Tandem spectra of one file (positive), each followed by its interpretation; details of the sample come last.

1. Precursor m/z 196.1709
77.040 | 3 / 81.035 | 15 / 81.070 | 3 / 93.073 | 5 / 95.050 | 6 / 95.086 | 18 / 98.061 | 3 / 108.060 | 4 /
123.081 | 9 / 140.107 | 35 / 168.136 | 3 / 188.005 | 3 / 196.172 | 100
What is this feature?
Likely formula C12H21NO ([M+H]+, ion C12H22NO+). RT = 3.3 min.
Peak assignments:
- m/z 196.172 C12H22NO+ precursor
- m/z 140.107 C8H14NO+ loss of C4H8
- m/z 123.081 C8H11O+ loss of C4H11N
- m/z 98.061 C5H8NO+ loss of C7H14
- m/z 95.086 C7H11+
- m/z 95.050 C6H7O+
- m/z 81.070 C6H9+
- m/z 81.035 C5H5O+
- m/z 77.040 C6H5+

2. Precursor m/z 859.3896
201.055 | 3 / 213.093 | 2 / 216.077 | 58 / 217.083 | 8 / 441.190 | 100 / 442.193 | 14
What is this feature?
Ion formula C46H60NaO14+; adduct and structure open. RT = 3.7 min

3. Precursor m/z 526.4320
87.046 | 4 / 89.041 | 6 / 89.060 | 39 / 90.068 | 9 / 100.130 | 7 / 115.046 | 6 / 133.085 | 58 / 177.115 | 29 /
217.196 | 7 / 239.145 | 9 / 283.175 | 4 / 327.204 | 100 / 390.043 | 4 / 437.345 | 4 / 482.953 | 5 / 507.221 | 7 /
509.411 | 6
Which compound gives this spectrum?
Ion formula C27H60NO8+; adduct and structure open. Likely class: Organooxygen compounds. RT = 4.4 min.
Peak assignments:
- m/z 437.345 C23H49O7+ loss of C4H11NO
- m/z 327.204 C14H31O8+
- m/z 217.196 C16H25+
- m/z 87.046 C4H7O2+

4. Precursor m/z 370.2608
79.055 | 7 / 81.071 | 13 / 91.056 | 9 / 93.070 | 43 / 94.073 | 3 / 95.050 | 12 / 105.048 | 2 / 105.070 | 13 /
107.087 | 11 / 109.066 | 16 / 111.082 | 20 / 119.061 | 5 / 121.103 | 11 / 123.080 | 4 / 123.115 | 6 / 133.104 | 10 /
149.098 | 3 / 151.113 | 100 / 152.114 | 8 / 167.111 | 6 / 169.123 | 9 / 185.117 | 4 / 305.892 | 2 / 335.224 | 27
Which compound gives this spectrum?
Likely formula C20H32O5 ([M+NH4]+, ion C20H36NO5+). RT = 3.8 min.
Peak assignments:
- m/z 335.224 C20H31O4+ loss of H2O + NH3
- m/z 169.123 C10H17O2+
- m/z 151.113 C10H15O+
- m/z 123.080 C8H11O+
- m/z 121.103 C9H13+
- m/z 111.082 C7H11O+
- m/z 109.066 C7H9O+
- m/z 105.070 C8H9+
- m/z 95.050 C6H7O+
- m/z 93.070 C7H9+
- m/z 91.056 C7H7+
- m/z 81.071 C6H9+
- m/z 79.055 C6H7+

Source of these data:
Mass spectrometer: Maxis II HD Bruker q-TOF
Study design: A spectral library of natural product standards from the NIH NGC collection, analysed by untargeted LC-MS/MS in positive ionization mode. Each run is a pooled well of pure compounds from a 96-well plate, so there are no experimental groups to compare.
Run type: standard
Project: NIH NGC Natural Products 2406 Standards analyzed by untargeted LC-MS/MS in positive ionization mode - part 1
